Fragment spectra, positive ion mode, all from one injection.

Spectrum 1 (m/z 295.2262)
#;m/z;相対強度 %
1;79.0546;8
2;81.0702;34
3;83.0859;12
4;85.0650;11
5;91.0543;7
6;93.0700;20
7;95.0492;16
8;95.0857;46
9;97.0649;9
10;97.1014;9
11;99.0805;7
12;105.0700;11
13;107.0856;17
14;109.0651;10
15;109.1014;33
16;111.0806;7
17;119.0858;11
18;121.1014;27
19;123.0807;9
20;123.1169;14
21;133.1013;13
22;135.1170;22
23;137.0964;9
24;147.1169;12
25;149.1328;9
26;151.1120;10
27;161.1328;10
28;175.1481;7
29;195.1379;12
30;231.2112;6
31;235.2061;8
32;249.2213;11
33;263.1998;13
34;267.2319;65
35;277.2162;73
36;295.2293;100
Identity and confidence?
C18H30O3, [M+H]+: FA 18:3;O or an isomer (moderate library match). Only the carbons, unsaturation and extra oxygens of the chain are known. tR 10.6 min.
Peaks: 295.2293 C18H31O3+ (precursor) | 277.2162 C18H29O2+ loss of H2O | 249.2213 C17H29O+ loss of CH2O2 | 231.2112 C17H27+ loss of CH2O2 + H2O | 175.1481 C13H19+ | 161.1328 C12H17+ | 151.1120 C10H15O+ | 149.1328 C11H17+ | 147.1169 C11H15+ | 137.0964 C9H13O+ | 135.1170 C10H15+ | 133.1013 C10H13+ | 123.1169 C9H15+ | 123.0807 C8H11O+ | 121.1014 C9H13+ | 119.0858 C9H11+ | 111.0806 C7H11O+ | 109.1014 C8H13+ | 107.0856 C8H11+ | 105.0700 C8H9+ | 99.0805 C6H11O+ | 97.1014 C7H13+ | 97.0649 C6H9O+ | 95.0857 C7H11+ | 95.0492 C6H7O+ | 93.0700 C7H9+ | 91.0543 C7H7+ | 83.0859 C6H11+ | 81.0702 C6H9+ | 79.0546 C6H7+

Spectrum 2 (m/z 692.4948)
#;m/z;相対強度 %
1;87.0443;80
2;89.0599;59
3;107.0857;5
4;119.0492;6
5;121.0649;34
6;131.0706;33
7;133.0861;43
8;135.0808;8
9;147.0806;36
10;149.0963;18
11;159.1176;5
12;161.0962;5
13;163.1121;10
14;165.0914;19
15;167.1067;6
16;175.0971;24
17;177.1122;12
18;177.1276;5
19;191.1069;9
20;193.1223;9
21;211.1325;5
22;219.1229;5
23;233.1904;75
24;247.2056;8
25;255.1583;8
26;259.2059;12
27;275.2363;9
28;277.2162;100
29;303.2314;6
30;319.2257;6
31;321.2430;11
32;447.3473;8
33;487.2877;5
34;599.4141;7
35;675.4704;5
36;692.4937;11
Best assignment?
Ion C36H70NO11+, likely [M+NH4]+ of C36H66O11; structure open. tR 10.6 min.
Peaks: 692.4937 C36H70NO11+ (precursor) | 675.4704 C36H67O11+ loss of NH3 | 599.4141 C33H59O9+ loss of C3H11NO2 | 321.2430 C20H33O3+ | 303.2314 C20H31O2+ | 277.2162 C18H29O2+ | 275.2363 C19H31O+ | 259.2059 C18H27O+ | 247.2056 C17H27O+ | 233.1904 C16H25O+ | 219.1229 C10H19O5+ | 211.1325 C12H19O3+ | 193.1223 C12H17O2+ | 191.1069 C12H15O2+ | 177.1276 C12H17O+ | 177.1122 C8H17O4+ | 175.0971 C8H15O4+ | 167.1067 C10H15O2+ | 165.0914 C10H13O2+ | 163.1121 C11H15O+ | 161.0962 C11H13O+ | 159.1176 C12H15+ | 149.0963 C10H13O+ | 147.0806 C10H11O+ | 135.0808 C9H11O+ | 133.0861 C6H13O3+ | 131.0706 C6H11O3+ | 121.0649 C8H9O+ | 119.0492 C8H7O+ | 107.0857 C8H11+ | 89.0599 C4H9O2+ | 87.0443 C4H7O2+
Possible structures for C36H66O11 [M+NH4]+ (probability): CCCCCCCCCc1ccc(OCCOCCOCCOCCOCCOCCOCCOCCOCCOCCOC)cc1: 10% | not listed: 90%

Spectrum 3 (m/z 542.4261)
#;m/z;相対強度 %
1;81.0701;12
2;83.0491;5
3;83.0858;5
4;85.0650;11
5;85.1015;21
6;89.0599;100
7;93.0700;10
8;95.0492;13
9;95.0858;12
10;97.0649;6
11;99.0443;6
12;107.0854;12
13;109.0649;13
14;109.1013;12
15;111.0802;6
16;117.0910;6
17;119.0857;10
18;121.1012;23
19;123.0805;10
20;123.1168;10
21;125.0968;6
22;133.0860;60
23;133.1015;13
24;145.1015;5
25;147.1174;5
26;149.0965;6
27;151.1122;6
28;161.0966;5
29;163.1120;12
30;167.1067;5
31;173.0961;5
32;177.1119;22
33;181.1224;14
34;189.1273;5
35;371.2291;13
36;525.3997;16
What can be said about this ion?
Ion C27H60NO9+, likely [M+NH4]+ of C27H56O9; structure open. tR 10.6 min.
Peaks: 525.3997 C27H57O9+ loss of NH3 | 371.2291 C16H35O9+ | 189.1273 C13H17O+ | 181.1224 C11H17O2+ | 177.1119 C8H17O4+ | 173.0961 C12H13O+ | 167.1067 C10H15O2+ | 163.1120 C11H15O+ | 161.0966 C11H13O+ | 151.1122 C10H15O+ | 149.0965 C10H13O+ | 147.1174 C11H15+ | 145.1015 C11H13+ | 133.1015 C10H13+ | 133.0860 C6H13O3+ | 125.0968 C8H13O+ | 123.1168 C9H15+ | 123.0805 C8H11O+ | 121.1012 C9H13+ | 119.0857 C9H11+ | 117.0910 C6H13O2+ | 111.0802 C7H11O+ | 109.1013 C8H13+ | 109.0649 C7H9O+ | 107.0854 C8H11+ | 99.0443 C5H7O2+ | 97.0649 C6H9O+ | 95.0858 C7H11+ | 95.0492 C6H7O+ | 93.0700 C7H9+ | 89.0599 C4H9O2+ | 85.1015 C6H13+ | 85.0650 C5H9O+ | 83.0858 C6H11+ | 83.0491 C5H7O+ | 81.0701 C6H9+
Possible structures for C27H56O9 [M+NH4]+ (probability): CCCCCCCCCCCOCCOCCOCCOCCOCCOCCOCCOCCO: 52% | not listed: 48%

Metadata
Source given for the study: environmental samples
Instrument: Q-Exactive
Preparation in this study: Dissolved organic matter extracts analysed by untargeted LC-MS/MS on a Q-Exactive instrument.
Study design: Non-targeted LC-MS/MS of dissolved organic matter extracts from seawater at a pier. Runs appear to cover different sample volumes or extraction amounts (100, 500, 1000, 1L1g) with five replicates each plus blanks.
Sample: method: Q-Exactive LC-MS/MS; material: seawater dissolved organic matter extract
Data set: DOM Scripps Pier - 02162016
